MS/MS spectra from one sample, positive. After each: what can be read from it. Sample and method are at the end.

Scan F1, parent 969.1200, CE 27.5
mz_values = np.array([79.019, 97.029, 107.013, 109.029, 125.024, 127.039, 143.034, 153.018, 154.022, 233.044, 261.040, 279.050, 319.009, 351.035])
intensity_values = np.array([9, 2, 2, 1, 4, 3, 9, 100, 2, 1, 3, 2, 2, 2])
Not annotated.

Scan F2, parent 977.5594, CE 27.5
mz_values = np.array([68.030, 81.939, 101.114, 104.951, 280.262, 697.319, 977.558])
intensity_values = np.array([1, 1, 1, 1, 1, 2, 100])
Unassigned.

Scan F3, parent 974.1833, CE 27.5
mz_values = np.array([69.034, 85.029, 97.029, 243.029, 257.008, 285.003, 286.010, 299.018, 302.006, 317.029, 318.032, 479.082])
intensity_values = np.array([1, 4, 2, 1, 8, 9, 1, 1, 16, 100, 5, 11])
No annotation.

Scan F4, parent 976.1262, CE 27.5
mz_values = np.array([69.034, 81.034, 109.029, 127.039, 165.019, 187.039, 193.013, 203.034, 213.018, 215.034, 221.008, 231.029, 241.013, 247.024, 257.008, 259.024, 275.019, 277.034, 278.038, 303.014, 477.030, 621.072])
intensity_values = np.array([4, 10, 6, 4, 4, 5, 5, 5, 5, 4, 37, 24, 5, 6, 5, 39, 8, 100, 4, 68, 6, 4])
Unknown.

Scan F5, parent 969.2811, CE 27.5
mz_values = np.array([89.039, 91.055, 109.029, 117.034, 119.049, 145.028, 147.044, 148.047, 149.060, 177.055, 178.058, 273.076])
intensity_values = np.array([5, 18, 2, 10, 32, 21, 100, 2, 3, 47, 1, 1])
The ion is C50H49O20+. Estimated probability 0.91.
Peak assignments: 177.055 C10H9O3+; 147.044 C9H7O2+; 145.028 C9H5O2+; 119.049 C8H7O+; 117.034 C8H5O+; 91.055 C7H7+; 89.039 C7H5+

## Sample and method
Study organism: Persicaria chinensis
MS platform: Q Exactive
Project: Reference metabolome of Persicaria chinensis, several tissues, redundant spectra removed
